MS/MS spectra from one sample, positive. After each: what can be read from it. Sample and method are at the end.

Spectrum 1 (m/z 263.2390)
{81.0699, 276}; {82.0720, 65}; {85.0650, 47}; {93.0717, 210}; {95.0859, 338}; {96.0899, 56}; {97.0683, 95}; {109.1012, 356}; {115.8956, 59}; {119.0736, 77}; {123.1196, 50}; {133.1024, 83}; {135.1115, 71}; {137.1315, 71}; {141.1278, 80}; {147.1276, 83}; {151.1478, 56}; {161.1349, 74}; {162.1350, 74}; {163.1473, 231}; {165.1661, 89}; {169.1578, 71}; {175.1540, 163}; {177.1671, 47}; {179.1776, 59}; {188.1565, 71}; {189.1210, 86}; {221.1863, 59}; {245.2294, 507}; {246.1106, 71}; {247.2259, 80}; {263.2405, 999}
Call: Composition C18H31O+; not identified further. May be an in-source fragment. (p = 0.99). RT 398 s.

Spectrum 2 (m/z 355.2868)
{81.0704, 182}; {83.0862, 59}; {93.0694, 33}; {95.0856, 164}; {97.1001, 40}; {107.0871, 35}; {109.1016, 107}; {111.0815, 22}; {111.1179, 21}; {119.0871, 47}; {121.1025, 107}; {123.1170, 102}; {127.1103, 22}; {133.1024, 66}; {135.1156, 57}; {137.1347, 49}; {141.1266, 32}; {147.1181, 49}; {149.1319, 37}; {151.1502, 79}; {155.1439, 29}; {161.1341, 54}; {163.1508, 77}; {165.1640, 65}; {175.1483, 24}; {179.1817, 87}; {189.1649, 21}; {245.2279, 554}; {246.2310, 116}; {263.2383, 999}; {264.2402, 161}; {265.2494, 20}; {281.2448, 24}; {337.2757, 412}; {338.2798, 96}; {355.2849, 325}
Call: Peaks explained: 337.2757 C21H37O3+, 263.2383 C18H31O+, 245.2279 C18H29+, 121.1025 C9H13+, 95.0856 C7H11+, 81.0704 C6H9+. Lipid MG 18:2 (C21H38O4, [M+H]+), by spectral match. Class: monoacylglycerol. RT 398 s.

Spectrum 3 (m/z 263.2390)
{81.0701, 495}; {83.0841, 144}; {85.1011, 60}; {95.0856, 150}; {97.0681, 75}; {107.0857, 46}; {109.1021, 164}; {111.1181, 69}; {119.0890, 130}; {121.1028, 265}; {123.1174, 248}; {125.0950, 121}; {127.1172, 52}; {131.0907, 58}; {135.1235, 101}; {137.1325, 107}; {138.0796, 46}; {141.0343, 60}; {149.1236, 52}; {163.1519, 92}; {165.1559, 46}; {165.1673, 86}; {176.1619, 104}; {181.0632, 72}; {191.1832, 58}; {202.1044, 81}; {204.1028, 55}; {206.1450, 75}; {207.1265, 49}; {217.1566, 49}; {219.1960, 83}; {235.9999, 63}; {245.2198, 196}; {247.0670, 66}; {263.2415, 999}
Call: Peaks explained: 123.1174 C9H15+, 121.1028 C9H13+, 109.1021 C8H13+, 81.0701 C6H9+. Composition C18H31O+; not identified further. May be an in-source fragment. (p = 0.99). RT 400 s.

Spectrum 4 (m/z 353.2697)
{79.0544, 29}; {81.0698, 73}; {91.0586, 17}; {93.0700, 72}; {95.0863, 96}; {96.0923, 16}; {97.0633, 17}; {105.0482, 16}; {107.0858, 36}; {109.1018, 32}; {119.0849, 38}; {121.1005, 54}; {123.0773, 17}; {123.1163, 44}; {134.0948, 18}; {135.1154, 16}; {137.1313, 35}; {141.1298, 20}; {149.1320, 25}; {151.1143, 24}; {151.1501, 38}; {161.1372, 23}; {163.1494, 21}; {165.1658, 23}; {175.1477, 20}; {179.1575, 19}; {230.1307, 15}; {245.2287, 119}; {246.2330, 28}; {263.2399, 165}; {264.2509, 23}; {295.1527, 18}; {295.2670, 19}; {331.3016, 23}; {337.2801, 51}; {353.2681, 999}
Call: Composition C21H37O4+; not identified further. (p = 1.00). RT 404 s.

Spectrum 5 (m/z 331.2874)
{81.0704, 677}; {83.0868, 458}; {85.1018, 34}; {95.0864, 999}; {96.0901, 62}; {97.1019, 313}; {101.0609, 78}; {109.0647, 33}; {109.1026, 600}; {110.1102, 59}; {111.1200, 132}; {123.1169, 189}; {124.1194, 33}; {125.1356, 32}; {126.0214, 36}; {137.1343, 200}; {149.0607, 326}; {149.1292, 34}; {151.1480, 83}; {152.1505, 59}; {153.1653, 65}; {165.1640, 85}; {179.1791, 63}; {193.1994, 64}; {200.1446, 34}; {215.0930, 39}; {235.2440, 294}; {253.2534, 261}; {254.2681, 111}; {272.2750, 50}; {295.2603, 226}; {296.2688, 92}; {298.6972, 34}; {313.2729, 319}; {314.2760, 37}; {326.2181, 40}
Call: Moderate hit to 2,4-dihydroxyheptadecyl acetate, CCCCCCCCCCCCCC(O)CC(O)COC(C)=O; C19H38O4 as [M+H]+. The formula is firmer than the structure. Branching and double-bond position are not determined by this spectrum. (Fatty Acyls). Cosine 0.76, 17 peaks. RT 405 s.

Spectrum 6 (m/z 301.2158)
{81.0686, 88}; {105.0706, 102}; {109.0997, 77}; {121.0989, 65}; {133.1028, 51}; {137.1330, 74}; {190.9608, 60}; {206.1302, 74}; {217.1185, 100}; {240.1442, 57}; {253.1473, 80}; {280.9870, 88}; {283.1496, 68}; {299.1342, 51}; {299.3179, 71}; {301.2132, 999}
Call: Composition C18H30NaO2+; not identified further. This ion alone may not settle the call. (p = 0.97). RT 406 s.

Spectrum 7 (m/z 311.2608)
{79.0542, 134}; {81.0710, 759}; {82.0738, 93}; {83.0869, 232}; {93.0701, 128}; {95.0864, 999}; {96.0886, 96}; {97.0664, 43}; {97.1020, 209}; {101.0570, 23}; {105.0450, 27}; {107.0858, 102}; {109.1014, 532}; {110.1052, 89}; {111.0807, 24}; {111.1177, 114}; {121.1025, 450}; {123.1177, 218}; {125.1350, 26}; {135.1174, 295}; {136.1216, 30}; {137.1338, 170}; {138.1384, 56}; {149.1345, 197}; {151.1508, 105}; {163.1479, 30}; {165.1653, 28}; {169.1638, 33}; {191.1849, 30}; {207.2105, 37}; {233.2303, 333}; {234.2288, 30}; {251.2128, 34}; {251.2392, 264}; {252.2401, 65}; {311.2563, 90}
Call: Main product ions: 95.0864 C7H11+, 81.0710 C6H9+. Composition C19H35O3+; not identified further. Likely class: Fatty Acyls. (p = 1.00). RT 409 s.

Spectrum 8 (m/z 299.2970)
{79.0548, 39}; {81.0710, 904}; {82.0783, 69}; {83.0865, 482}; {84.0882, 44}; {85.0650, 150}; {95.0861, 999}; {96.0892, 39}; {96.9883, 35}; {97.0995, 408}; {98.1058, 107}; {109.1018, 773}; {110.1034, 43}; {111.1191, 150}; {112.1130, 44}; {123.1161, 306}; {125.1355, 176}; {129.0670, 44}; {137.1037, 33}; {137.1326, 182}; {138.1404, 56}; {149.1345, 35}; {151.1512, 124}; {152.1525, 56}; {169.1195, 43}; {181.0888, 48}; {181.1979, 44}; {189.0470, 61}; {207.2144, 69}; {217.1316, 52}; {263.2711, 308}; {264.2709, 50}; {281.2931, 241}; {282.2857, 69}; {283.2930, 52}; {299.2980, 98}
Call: Composition C19H39O2+; not identified further. (p = 1.00). RT 409 s.

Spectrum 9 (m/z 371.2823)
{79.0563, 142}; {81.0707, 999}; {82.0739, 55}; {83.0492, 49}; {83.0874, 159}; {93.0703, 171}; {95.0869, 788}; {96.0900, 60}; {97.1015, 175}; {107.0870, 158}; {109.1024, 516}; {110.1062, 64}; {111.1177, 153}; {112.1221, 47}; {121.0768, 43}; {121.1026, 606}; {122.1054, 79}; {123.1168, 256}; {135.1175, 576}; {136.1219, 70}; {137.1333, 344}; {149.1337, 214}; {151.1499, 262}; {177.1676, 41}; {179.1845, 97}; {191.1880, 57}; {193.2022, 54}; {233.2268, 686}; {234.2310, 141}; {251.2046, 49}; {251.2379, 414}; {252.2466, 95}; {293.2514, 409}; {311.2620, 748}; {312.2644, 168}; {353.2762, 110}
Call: Fragment formulas: 311.2620 C19H35O3+, 233.2268 C17H29+, 95.0869 C7H11+, 81.0707 C6H9+. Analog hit: Avocadene 2-acetate | C=CCCCCCCCCCCCC(O)CC(CO)OC(C)=O | [M+H]+ | delta +42.0106 | +C2H2O. That gives C21H38O5 ([M+H]+). Most simply an acetyl group added, position undetermined. Treat the relationship as a lead only. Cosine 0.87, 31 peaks. RT 410 s.

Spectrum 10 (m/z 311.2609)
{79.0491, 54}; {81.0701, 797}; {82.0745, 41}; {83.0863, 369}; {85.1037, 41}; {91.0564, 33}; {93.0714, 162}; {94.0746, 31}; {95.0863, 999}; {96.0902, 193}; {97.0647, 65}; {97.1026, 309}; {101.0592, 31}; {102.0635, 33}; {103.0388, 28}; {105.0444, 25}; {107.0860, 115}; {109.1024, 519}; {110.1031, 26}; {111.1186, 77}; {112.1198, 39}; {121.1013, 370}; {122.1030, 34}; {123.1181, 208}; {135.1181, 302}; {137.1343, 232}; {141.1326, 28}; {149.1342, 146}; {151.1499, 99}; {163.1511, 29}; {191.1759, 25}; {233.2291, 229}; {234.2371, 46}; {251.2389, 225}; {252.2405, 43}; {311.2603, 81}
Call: Composition C19H35O3+; not identified further. Likely class: Fatty Acyls. (p = 1.00). RT 410 s.

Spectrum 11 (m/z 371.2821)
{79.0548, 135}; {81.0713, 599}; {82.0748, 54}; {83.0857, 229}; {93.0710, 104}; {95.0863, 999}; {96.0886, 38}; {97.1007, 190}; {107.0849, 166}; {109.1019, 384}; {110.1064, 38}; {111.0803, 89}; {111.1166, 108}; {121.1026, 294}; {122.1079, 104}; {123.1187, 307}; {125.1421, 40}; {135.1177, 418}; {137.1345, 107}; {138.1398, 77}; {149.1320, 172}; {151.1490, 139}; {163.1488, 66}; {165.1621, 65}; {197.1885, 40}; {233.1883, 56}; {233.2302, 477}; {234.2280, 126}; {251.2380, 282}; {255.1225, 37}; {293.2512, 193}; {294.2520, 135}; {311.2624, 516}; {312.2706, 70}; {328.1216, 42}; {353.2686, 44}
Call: Level 3: related to the [M+H]+ ion of Avocadene 2-acetate, C=CCCCCCCCCCCCC(O)CC(CO)OC(C)=O, with +C2H2O (+42.0106 Da). Formula C21H38O5, [M+H]+. Most simply an acetyl group added, position undetermined. Treat the relationship as a lead only. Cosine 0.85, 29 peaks. RT 410 s.

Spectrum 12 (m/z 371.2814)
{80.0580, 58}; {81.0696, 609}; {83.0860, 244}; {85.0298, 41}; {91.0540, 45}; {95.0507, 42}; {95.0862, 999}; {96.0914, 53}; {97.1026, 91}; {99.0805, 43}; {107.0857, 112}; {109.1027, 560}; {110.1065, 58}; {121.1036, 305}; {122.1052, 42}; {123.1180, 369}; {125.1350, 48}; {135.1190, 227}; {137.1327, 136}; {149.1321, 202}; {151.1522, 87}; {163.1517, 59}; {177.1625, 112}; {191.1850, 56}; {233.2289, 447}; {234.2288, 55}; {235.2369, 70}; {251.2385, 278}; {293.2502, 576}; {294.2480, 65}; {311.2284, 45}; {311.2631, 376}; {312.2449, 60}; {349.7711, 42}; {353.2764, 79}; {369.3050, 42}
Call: Peaks explained: 293.2502 C19H33O2+, 109.1027 C8H13+, 95.0862 C7H11+, 81.0696 C6H9+. Level 3: related to the [M+H]+ ion of Avocadene 2-acetate, C=CCCCCCCCCCCCC(O)CC(CO)OC(C)=O, with +C2H2O (+42.0106 Da). That gives C21H38O5 ([M+H]+). Probably an acetyl group added; the site is not known. The formula is firmer than the structure. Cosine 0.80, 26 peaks. RT 412 s.

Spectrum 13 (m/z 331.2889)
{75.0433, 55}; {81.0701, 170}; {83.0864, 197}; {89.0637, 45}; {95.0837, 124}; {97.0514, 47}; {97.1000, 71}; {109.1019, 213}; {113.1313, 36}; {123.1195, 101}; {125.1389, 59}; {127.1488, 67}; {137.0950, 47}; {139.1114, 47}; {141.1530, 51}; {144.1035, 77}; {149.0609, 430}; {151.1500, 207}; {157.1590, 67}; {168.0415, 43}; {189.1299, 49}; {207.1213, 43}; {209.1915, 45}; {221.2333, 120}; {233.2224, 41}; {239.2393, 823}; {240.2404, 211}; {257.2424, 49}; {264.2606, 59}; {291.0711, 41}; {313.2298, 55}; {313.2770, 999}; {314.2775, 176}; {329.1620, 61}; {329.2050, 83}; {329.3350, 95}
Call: Ion C19H39O4+, likely [M+H]+ of C19H38O4; structure open. (p = 0.92). RT 416 s.

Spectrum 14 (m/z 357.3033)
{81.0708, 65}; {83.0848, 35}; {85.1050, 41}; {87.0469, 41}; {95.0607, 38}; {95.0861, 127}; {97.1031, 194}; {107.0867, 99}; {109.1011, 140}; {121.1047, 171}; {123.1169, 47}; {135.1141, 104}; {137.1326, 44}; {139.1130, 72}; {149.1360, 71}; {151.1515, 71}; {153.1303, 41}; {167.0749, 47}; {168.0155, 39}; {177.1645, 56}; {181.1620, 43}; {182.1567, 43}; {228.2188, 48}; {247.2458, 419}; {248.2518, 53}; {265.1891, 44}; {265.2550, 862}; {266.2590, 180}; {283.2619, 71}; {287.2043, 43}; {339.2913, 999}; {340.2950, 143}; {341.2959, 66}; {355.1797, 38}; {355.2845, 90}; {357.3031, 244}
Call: Losses: H2O (water) to 339.2913. [M+H]+ of C21H40O4. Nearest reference: MG 18:1; the fit is partial. (monoacylglycerol). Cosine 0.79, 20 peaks. RT 422 s.

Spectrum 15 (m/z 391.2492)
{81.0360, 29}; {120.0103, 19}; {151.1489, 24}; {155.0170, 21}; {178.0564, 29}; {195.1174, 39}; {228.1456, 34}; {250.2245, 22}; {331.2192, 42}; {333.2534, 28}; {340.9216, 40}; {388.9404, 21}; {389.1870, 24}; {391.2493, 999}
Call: Not annotated. RT 423 s.

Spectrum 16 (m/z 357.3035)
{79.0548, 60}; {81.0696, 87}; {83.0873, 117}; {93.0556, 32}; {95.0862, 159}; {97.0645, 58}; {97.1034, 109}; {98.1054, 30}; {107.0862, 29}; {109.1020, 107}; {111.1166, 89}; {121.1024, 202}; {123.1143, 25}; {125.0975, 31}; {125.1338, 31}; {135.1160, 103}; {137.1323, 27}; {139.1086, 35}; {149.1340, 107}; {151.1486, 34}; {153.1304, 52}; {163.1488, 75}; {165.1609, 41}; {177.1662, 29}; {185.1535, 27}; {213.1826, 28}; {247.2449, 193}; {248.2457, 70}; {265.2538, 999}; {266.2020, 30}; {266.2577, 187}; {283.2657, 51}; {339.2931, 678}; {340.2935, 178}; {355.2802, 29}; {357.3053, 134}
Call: Fragment formulas: 339.2931 C21H39O3+, 265.2538 C18H33O+. Ion C21H41O4+, likely [M+H]+ of C21H40O4; structure open. Likely class: Glycerolipids. (p = 0.95). RT 423 s.

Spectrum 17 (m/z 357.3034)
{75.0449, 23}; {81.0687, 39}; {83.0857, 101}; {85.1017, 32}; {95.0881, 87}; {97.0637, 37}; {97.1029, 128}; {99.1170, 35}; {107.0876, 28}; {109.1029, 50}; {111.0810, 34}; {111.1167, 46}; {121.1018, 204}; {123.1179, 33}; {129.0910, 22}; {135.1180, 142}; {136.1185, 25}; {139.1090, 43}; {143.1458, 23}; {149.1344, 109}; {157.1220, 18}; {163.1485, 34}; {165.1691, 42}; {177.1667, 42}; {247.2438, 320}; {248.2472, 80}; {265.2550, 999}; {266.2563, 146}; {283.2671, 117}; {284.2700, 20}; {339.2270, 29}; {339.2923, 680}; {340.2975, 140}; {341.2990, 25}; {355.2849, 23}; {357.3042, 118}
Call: Fragments: 339.2923 C21H39O3+, 265.2550 C18H33O+, 247.2438 C18H31+. C21H40O4, seen as [M+H]+: MG 18:1. Compound class: monoacylglycerol. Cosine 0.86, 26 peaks. RT 424 s.

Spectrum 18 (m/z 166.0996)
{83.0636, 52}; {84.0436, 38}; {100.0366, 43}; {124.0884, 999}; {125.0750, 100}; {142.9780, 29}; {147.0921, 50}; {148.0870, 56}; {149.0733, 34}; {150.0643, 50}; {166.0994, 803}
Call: Ion C8H12N3O+, likely [M+H]+ of C8H11N3O; structure open. Likely class: Organonitrogen compounds. (p = 0.97). RT 436 s.
Candidates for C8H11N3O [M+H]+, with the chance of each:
  0.05 N-(4,6-dimethylpyrimidin-2-yl)acetamide, CC(=O)Nc1nc(C)cc(C)n1
  0.05 N-(2,5-dimethylpyrimidin-4-yl)acetamide, CC(=O)Nc1nc(C)ncc1C (in silico)
  0.90 none of these

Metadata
Sample origin: Homo sapiens
Mass spectrometer: impact
Material: feces
Clinical group: healthy
Time: day 12
Method: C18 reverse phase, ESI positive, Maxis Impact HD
Extract: ethanol-water (9:1)
Project: Malawi Legume Study
